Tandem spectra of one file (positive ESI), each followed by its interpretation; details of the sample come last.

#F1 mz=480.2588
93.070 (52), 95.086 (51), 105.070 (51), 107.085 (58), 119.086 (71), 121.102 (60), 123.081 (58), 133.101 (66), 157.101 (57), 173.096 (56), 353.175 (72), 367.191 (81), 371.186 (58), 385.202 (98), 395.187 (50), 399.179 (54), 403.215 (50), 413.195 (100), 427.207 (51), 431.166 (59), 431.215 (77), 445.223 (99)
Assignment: C25H38NO8+; most likely C25H34O8 as [M+NH4]+. No structure assigned. RT 9.1 min.
Assigned peaks: 93.070 = C7H9+; 95.086 = C7H11+; 105.070 = C8H9+; 107.085 = C8H11+; 119.086 = C9H11+; 121.102 = C9H13+; 123.081 = C8H11O+; 133.101 = C10H13+; 157.101 = C12H13+; 173.096 = C12H13O+; 353.175 = C22H25O4+; 367.191 = C23H27O4+; 371.186 = C22H27O5+; 385.202 = C23H29O5+ loss of C2H9NO3; 413.195 = C24H29O6+ loss of CH9NO2; 445.223 = C25H33O7+ loss of H2O + NH3

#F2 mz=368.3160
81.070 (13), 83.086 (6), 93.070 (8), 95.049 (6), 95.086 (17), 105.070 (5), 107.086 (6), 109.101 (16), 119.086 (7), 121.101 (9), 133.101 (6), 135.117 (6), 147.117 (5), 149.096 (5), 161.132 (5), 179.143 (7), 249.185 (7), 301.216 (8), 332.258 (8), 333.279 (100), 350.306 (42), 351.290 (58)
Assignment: The ion is C22H42NO3+. RT 10.4 min.
Assigned peaks: 81.070 = C6H9+; 83.086 = C6H11+; 93.070 = C7H9+; 95.049 = C6H7O+; 95.086 = C7H11+; 105.070 = C8H9+; 107.086 = C8H11+; 109.101 = C8H13+; 119.086 = C9H11+; 121.101 = C9H13+; 133.101 = C10H13+; 135.117 = C10H15+; 147.117 = C11H15+; 149.096 = C10H13O+; 161.132 = C12H17+; 179.143 = C12H19O+; 333.279 = C22H37O2+ loss of H2O + NH3; 350.306 = C22H40NO2+ loss of H2O; 351.290 = C22H39O3+ loss of NH3

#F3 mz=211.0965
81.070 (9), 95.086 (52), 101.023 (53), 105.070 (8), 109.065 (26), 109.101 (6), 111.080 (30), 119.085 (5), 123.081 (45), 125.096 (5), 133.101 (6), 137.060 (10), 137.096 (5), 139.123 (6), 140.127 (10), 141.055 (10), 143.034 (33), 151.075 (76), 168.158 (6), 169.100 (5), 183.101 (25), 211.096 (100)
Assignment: The ion is C11H15O4+. RT 10.3 min.
Assigned peaks: 81.070 = C6H9+; 95.086 = C7H11+; 101.023 = C4H5O3+; 105.070 = C8H9+; 109.065 = C7H9O+; 109.101 = C8H13+; 111.080 = C7H11O+; 119.085 = C9H11+ loss of C2H4O4; 123.081 = C8H11O+ loss of C3H4O3; 125.096 = C8H13O+ loss of C3H2O3; 133.101 = C10H13+ loss of CH2O4; 137.060 = C8H9O2+ loss of C3H6O2; 137.096 = C9H13O+ loss of C2H2O3; 141.055 = C7H9O3+ loss of C4H6O; 143.034 = C6H7O4+ loss of C5H8; 151.075 = C9H11O2+ loss of C2H4O2; 183.101 = C10H15O3+ loss of CO; 211.096 = precursor

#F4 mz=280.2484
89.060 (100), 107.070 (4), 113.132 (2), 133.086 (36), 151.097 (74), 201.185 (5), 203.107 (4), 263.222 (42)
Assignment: C14H34NO4+; most likely C14H30O4 as [M+NH4]+. No structure assigned. Class: Organooxygen compounds. RT 9.4 min.
Assigned peaks: 107.070 = C4H11O3+; 151.097 = C6H15O4+; 201.185 = C12H25O2+ loss of C2H9NO2; 263.222 = C14H31O4+ loss of NH3
Structure candidates for C14H30O4 [M+NH4]+, most likely first: 2-[2-(2-octoxyethoxy)ethoxy]ethanol, CCCCCCCCOCCOCCOCCO 43%; none of these 57%

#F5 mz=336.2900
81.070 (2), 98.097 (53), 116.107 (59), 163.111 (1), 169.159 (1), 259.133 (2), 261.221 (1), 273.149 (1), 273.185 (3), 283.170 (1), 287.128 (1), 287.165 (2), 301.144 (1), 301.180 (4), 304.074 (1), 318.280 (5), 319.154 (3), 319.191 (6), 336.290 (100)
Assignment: C21H38NO2+; most likely C21H37NO2 as [M+H]+. No structure assigned. RT 9.1 min.
Assigned peaks: 98.097 = C6H12N+; 116.107 = C6H14NO+; 318.280 = C21H36NO+ loss of H2O; 336.290 = precursor

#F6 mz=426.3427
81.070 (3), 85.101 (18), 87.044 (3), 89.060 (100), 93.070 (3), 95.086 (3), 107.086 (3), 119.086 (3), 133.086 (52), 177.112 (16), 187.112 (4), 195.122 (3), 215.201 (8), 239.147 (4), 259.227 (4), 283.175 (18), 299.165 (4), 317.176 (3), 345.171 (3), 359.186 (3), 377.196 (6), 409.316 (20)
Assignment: C21H48NO7+; most likely C21H44O7 as [M+NH4]+. No structure assigned. RT 9.9 min.
Assigned peaks: 85.101 = C6H13+; 89.060 = C4H9O2+; 133.086 = C6H13O3+; 177.112 = C8H17O4+; 215.201 = C13H27O2+; 283.175 = C12H27O7+; 409.316 = C21H45O7+ loss of NH3
Structure candidates for C21H44O7 [M+NH4]+, most likely first: CCCCCCCCCOCCOCCOCCOCCOCCOCCO 27%; none of these 73%

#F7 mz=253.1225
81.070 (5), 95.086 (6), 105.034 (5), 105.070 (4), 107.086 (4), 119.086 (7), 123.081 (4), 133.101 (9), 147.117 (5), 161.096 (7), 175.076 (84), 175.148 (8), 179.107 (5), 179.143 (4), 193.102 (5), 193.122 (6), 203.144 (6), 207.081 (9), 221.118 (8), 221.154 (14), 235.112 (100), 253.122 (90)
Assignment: The ion is C17H17O2+. RT 9.7 min.
Assigned peaks: 81.070 = C6H9+; 95.086 = C7H11+; 105.034 = C7H5O+; 105.070 = C8H9+; 107.086 = C8H11+; 119.086 = C9H11+; 123.081 = C8H11O+; 133.101 = C10H13+; 161.096 = C11H13O+ loss of C6H4O; 175.076 = C11H11O2+ loss of C6H6; 193.102 = C15H13+ loss of C2H4O2; 207.081 = C15H11O+ loss of C2H6O; 235.112 = C17H15O+ loss of H2O; 253.122 = precursor

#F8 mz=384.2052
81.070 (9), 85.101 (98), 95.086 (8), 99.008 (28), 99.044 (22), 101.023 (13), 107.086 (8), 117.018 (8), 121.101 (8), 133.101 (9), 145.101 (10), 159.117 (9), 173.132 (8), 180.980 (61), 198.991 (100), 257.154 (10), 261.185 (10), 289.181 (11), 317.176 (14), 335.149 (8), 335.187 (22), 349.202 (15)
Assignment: C16H34NO7S+; most likely C16H30O7S as [M+NH4]+. No structure assigned. Class: Fatty Acyls. RT 9.6 min.
Assigned peaks: 81.070 = C6H9+; 85.101 = C6H13+; 95.086 = C7H11+; 99.008 = C4H3O3+; 99.044 = C5H7O2+; 101.023 = C4H5O3+; 107.086 = C8H11+; 117.018 = C4H5O4+; 121.101 = C9H13+; 133.101 = C10H13+; 145.101 = C11H13+; 159.117 = C12H15+; 173.132 = C13H17+; 180.980 = C4H5O6S+; 198.991 = C4H7O7S+
Structure candidates for C16H30O7S [M+NH4]+, most likely first: 1,4-di(hexan-2-yloxy)-1,4-dioxobutane-2-sulfonic acid, CCCCC(C)OC(=O)CC(C(=O)OC(C)CCCC)S(=O)(=O)O 6%; CC(C)CC(C)OC(=O)CC(C(=O)OC(C)CC(C)C)S(=O)(=O)O 5%; 1,4-bis(2-ethylbutoxy)-1,4-dioxobutane-2-sulfonic acid, CCC(CC)COC(=O)CC(C(=O)OCC(CC)CC)S(=O)(=O)O 4%; 1,4-dihexoxy-1,4-dioxobutane-2-sulfonic acid, CCCCCCOC(=O)CC(C(=O)OCCCCCC)S(=O)(=O)O 3%; CC(OC(=O)CC(C(=O)OC(C)C(C)(C)C)S(=O)(=O)O)C(C)(C)C 3%; none of these 79%

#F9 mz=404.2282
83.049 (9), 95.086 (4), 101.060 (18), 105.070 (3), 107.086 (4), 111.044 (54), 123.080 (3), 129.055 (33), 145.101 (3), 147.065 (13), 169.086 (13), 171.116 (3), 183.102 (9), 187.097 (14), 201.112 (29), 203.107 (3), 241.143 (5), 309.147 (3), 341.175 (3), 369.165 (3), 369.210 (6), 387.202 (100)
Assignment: C19H34NO8+; most likely C19H30O8 as [M+NH4]+. No structure assigned. RT 9.3 min.
Assigned peaks: 83.049 = C5H7O+; 95.086 = C7H11+; 101.060 = C5H9O2+; 111.044 = C6H7O2+; 129.055 = C6H9O3+; 147.065 = C6H11O4+; 169.086 = C9H13O3+; 183.102 = C10H15O3+; 187.097 = C9H15O4+; 201.112 = C10H17O4+; 387.202 = C19H31O8+ loss of NH3

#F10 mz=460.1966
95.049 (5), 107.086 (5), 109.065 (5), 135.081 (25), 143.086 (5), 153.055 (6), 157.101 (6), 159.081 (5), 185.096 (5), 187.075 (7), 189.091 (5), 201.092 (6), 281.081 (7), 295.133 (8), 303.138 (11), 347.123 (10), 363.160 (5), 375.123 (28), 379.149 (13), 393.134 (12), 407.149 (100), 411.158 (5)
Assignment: C24H30NO8+; most likely C24H26O8 as [M+NH4]+. No structure assigned. RT 9.0 min.
Assigned peaks: 95.049 = C6H7O+; 107.086 = C8H11+; 109.065 = C7H9O+; 135.081 = C9H11O+; 143.086 = C11H11+; 153.055 = C8H9O3+; 157.101 = C12H13+; 159.081 = C11H11O+; 185.096 = C13H13O+; 187.075 = C12H11O2+; 189.091 = C12H13O2+; 201.092 = C13H13O2+; 281.081 = C17H13O4+; 295.133 = C19H19O3+; 303.138 = C21H19O2+; 363.160 = C23H23O4+ loss of CH7NO4; 375.123 = C23H19O5+ loss of CH11NO3; 393.134 = C23H21O6+ loss of CH9NO2; 407.149 = C24H23O6+ loss of 2 H2O + NH3

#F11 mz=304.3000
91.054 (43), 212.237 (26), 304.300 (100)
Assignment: The ion is C21H38N+. Class: Benzene and substituted derivatives. RT 9.7 min.
Assigned peaks: 91.054 = C7H7+; 212.237 = C14H30N+ loss of C7H8; 304.300 = precursor

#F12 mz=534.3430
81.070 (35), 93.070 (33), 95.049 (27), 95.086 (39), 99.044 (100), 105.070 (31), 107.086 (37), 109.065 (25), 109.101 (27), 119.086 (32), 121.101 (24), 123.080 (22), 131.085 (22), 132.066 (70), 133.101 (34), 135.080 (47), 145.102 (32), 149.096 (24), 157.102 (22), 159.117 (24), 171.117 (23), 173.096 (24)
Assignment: The ion is C30H48NO7+. RT 9.8 min.
Assigned peaks: 81.070 = C6H9+; 93.070 = C7H9+; 95.049 = C6H7O+; 95.086 = C7H11+; 99.044 = C5H7O2+; 105.070 = C8H9+; 107.086 = C8H11+; 109.065 = C7H9O+; 109.101 = C8H13+; 119.086 = C9H11+; 121.101 = C9H13+; 123.080 = C8H11O+; 131.085 = C10H11+; 132.066 = C5H10NO3+; 133.101 = C10H13+; 135.080 = C9H11O+; 145.102 = C11H13+; 149.096 = C10H13O+; 157.102 = C12H13+; 159.117 = C12H15+; 171.117 = C13H15+; 173.096 = C12H13O+

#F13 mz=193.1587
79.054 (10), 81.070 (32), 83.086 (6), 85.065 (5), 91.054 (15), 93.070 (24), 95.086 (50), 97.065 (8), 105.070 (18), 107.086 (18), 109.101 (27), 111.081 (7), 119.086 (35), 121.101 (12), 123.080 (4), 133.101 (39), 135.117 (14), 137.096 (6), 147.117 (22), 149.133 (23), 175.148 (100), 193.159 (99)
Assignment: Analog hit: 12-Hydroxy lauric acid | O=C(O)CCCCCCCCCCCO | [M+H-2H2O]+ | delta +12.0000 | +C. Ion formula C13H21O+. The formula is firmer than the structure. RT 9.2 min.
Assigned peaks: 79.054 = C6H7+; 81.070 = C6H9+; 83.086 = C6H11+; 85.065 = C5H9O+; 91.054 = C7H7+; 93.070 = C7H9+; 95.086 = C7H11+ loss of C6H10O; 97.065 = C6H9O+ loss of C7H12; 105.070 = C8H9+ loss of C5H12O; 107.086 = C8H11+ loss of C5H10O; 109.101 = C8H13+ loss of C5H8O; 111.081 = C7H11O+ loss of C6H10; 119.086 = C9H11+ loss of C4H10O; 121.101 = C9H13+ loss of C4H8O; 123.080 = C8H11O+ loss of C5H10; 133.101 = C10H13+ loss of C3H8O; 135.117 = C10H15+ loss of C3H6O; 137.096 = C9H13O+ loss of C4H8; 147.117 = C11H15+ loss of C2H6O; 149.133 = C11H17+ loss of C2H4O; 175.148 = C13H19+ loss of H2O; 193.159 = precursor

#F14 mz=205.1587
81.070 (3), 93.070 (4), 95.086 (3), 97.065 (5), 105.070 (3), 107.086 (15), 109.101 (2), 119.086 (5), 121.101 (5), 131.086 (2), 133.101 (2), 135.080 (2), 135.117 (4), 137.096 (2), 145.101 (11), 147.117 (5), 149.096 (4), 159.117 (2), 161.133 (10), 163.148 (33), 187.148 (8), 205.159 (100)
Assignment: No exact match. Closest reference: 5-hydroxyculmorin, CC1(C)C(O)CCC2(C)C3C(O)CC2(C)C(O)C31 ([M+H-2H2O]+ 219.1743), shifted by -14.0157 (-CH2). Ion formula C14H21O+. Treat the relationship as a lead only. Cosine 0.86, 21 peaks. RT 10.3 min.
Assigned peaks: 81.070 = C6H9+; 93.070 = C7H9+; 95.086 = C7H11+; 97.065 = C6H9O+; 105.070 = C8H9+; 107.086 = C8H11+ loss of C6H10O; 109.101 = C8H13+ loss of C6H8O; 119.086 = C9H11+ loss of C5H10O; 121.101 = C9H13+ loss of C5H8O; 131.086 = C10H11+ loss of C4H10O; 133.101 = C10H13+ loss of C4H8O; 135.080 = C9H11O+ loss of C5H10; 135.117 = C10H15+ loss of C4H6O; 145.101 = C11H13+ loss of C3H8O; 147.117 = C11H15+ loss of C3H6O; 149.096 = C10H13O+ loss of C4H8; 159.117 = C12H15+ loss of C2H6O; 161.133 = C12H17+ loss of C2H4O; 163.148 = C12H19+ loss of C2H2O; 187.148 = C14H19+ loss of H2O; 205.159 = precursor

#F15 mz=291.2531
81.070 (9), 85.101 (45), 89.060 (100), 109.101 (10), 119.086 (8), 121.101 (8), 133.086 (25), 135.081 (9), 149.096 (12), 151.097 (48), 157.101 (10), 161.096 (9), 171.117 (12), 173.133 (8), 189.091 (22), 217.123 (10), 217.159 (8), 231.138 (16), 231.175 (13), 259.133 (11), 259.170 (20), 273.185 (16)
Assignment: The ion is C16H35O4+. Class: Organooxygen compounds. RT 10.1 min.
Assigned peaks: 81.070 = C6H9+; 85.101 = C6H13+; 109.101 = C8H13+; 119.086 = C9H11+; 121.101 = C9H13+; 151.097 = C6H15O4+
Structure candidates for C16H34O4 [M+H]+, most likely first: 2-[2-(2-decoxyethoxy)ethoxy]ethanol, CCCCCCCCCCOCCOCCOCCO 30%; 2-[2-[2-(3-methylnonoxy)ethoxy]ethoxy]ethanol, CCCCCCC(C)CCOCCOCCOCCO 3%; none of these 67%

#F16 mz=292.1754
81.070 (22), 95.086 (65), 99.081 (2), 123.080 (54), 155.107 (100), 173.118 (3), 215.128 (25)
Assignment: The ion is C13H26NO6+. RT 9.2 min.
Assigned peaks: 81.070 = C6H9+; 95.086 = C7H11+; 123.080 = C8H11O+; 155.107 = C9H15O2+; 215.128 = C11H19O4+ loss of C2H7NO2

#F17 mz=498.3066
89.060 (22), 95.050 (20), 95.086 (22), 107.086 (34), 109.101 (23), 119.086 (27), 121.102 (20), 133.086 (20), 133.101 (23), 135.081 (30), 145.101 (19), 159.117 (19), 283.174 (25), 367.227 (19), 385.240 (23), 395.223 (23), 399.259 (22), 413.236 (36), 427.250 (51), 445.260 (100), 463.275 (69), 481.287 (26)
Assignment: C26H44NO8+; most likely C26H40O8 as [M+NH4]+. No structure assigned. RT 9.6 min.
Assigned peaks: 89.060 = C4H9O2+; 95.050 = C6H7O+; 95.086 = C7H11+; 107.086 = C8H11+; 109.101 = C8H13+; 119.086 = C9H11+; 121.102 = C9H13+; 133.086 = C6H13O3+; 133.101 = C10H13+; 135.081 = C9H11O+; 145.101 = C11H13+; 159.117 = C12H15+; 367.227 = C24H31O3+; 395.223 = C25H31O4+; 427.250 = C26H35O5+ loss of H9NO3; 445.260 = C26H37O6+ loss of 2 H2O + NH3

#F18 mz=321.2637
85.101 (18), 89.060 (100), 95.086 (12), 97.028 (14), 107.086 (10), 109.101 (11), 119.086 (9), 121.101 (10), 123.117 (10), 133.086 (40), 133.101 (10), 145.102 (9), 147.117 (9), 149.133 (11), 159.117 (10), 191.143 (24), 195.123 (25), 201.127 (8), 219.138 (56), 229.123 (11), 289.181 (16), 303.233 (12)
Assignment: C17H37O5+; most likely C17H36O5 as [M+H]+. No structure assigned. RT 9.9 min.
Assigned peaks: 85.101 = C6H13+; 95.086 = C7H11+; 97.028 = C5H5O2+; 107.086 = C8H11+; 109.101 = C8H13+; 119.086 = C9H11+; 121.101 = C9H13+; 123.117 = C9H15+; 133.101 = C10H13+; 145.102 = C11H13+; 147.117 = C11H15+; 149.133 = C11H17+; 159.117 = C12H15+; 195.123 = C8H19O5+
Structure candidates for C17H36O5 [M+H]+, most likely first: 2-[2-[2-(2-nonoxyethoxy)ethoxy]ethoxy]ethanol, CCCCCCCCCOCCOCCOCCOCCO 19%; none of these 81%

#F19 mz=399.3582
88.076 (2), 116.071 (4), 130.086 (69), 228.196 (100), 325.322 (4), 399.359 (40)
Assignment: C23H47N2O3+; most likely C23H46N2O3 as [M+H]+. No structure assigned. Class: Carboxylic acids and derivatives. RT 9.6 min.
Assigned peaks: 116.071 = C5H10NO2+; 130.086 = C6H12NO2+; 228.196 = C13H26NO2+; 325.322 = C20H41N2O+ loss of C3H6O2; 399.359 = precursor

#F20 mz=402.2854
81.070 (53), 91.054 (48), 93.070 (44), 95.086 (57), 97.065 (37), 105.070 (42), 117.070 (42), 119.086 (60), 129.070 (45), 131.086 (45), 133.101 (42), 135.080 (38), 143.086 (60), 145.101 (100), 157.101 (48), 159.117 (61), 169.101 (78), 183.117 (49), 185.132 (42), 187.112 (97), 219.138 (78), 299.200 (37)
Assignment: Ion formula probably C21H40NO6+. RT 10.1 min.
Assigned peaks: 81.070 = C6H9+; 91.054 = C7H7+; 93.070 = C7H9+; 95.086 = C7H11+; 97.065 = C6H9O+; 105.070 = C8H9+; 117.070 = C9H9+; 119.086 = C9H11+; 129.070 = C10H9+; 131.086 = C10H11+; 133.101 = C10H13+; 135.080 = C9H11O+; 143.086 = C11H11+; 145.101 = C11H13+; 157.101 = C12H13+; 159.117 = C12H15+; 169.101 = C13H13+; 183.117 = C14H15+; 185.132 = C14H17+; 187.112 = C13H15O+; 219.138 = C14H19O2+; 299.200 = C20H27O2+

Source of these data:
Source given for the study: Ocean Environmental Samples
Acquired on: Q Exactive
Run details: method: Q Exactive
Title: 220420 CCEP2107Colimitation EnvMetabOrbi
